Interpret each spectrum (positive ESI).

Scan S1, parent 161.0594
105.0699 101 C8H9+ (C2O2 lost)
133.0350 51
133.0648 759 C9H9O+ (CO lost)
161.0597 999 C10H9O2+ precursor
The ion is C10H9O2+. RT = 166 s

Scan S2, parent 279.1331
82.0651 32
94.0652 45 C6H8N+ (C8H11NO4 lost)
132.0808 999 C9H10N+ (C5H9NO4 lost)
142.0862 91 C7H12NO2+ (C7H7NO2 lost)
149.0231 36
163.1229 39
178.0859 37
179.1180 65 C10H15N2O+ (C4H4O3 lost)
251.1387 323 C13H19N2O3+ (CO lost)
279.1342 238 C14H19N2O4+ precursor
The ion is C14H19N2O4+. RT = 169 s

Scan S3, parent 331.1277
122.0601 224 C7H8NO+
123.0441 34
140.0706 518 C7H10NO2+ (C10H9NO3 lost)
141.0786 39
146.0600 151 C9H8NO+ (C8H11NO4 lost)
148.0756 61 C9H10NO+ (C8H9NO4 lost)
190.0498 999 C10H8NO3+ (C7H11NO2 lost)
192.0655 73 C10H10NO3+ (C7H9NO2 lost)
313.1156 34
331.1271 37 C17H19N2O5+ precursor
Formula C17H18N2O5 ([M+H]+), rings plus double bonds: 10. No structure assigned. RT = 170 s

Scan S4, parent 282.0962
175.0752 55 C11H11O2+ (C2H5NO4 lost)
177.0912 30
192.0654 620 C10H10NO3+ (C3H6O3 lost)
192.1016 143 C11H14NO2+ (C2H2O4 lost)
218.0810 268 C12H12NO3+ (CH2O2 + H2O lost)
219.0653 125 C12H11O4+ (CH5NO2 lost)
220.0966 54 C12H14NO3+ (CH2O3 lost)
236.0915 320 C12H14NO4+ (CH2O2 lost)
238.1071 163 C12H16NO4+ (CO2 lost)
246.0760 39
264.0864 999 C13H14NO5+ (H2O lost)
282.0971 161 C13H16NO6+ precursor
Likely formula C13H15NO6 ([M+H]+, ion C13H16NO6+). RT = 170 s

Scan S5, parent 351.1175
86.0965 38
273.0865 34
287.1022 57 C15H15N2O4+ (CH2O2 + H2O lost)
289.1169 39
305.1132 35
315.0976 243 C16H15N2O5+ (2 H2O lost)
333.1076 999 C16H17N2O6+ (H2O lost)
351.1177 213 C16H19N2O7+ precursor
The ion is C16H19N2O7+. RT = 171 s

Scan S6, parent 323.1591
124.0758 52 C7H10NO+ (C9H13NO4 lost)
136.0757 298 C8H10NO+ (C8H13NO4 lost)
142.0863 180 C7H12NO2+ (C9H11NO3 lost)
152.0707 57 C8H10NO2+ (C8H13NO3 lost)
154.0862 999 C8H12NO2+ (C8H11NO3 lost)
164.0706 851 C9H10NO2+ (C7H13NO3 lost)
182.0812 294 C9H12NO3+ (C7H11NO2 lost)
305.1130 72
The ion is C16H23N2O5+. RT = 174 s

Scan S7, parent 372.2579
89.0596 999 C4H9O2+
133.0858 774 C6H13O3+
177.1120 124 C8H17O4+ (C8H21NO4 lost)
327.2008 69 C14H31O8+ (C2H7N lost)
Likely formula C16H34O8 ([M+NH4]+, ion C16H38NO8+). Likely class: Organooxygen compounds. RT = 174 s.
Ranked candidates for C16H34O8 [M+NH4]+: 30% CCOCCOCCOCCOCCOCCOCCOCCO | 70% not listed

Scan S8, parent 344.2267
89.0596 999 C4H9O2+ (piece *CCOCCO)
133.0859 669 C6H13O3+ (piece *CCOCCOCCO)
177.1121 112 C8H17O4+ (piece *CCOCCOCCOCCO)
327.2005 42 C14H31O8+ (NH3 lost)
[M+NH4]+ of C14H30O8: heptaethylene glycol, OCCOCCOCCOCCOCCOCCOCCO. Likely class: Organooxygen compounds. RT = 174 s.
Ranked candidates for C14H30O8 [M+NH4]+: 96% heptaethylene glycol, OCCOCCOCCOCCOCCOCCOCCO | 4% not listed

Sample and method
Source: Gorilla gorilla
Mass spectrometer: Q Exactive
Material: feces
Method: LC-MS/MS, Q Exactive, DDA
Extract: 50% methanol
Project: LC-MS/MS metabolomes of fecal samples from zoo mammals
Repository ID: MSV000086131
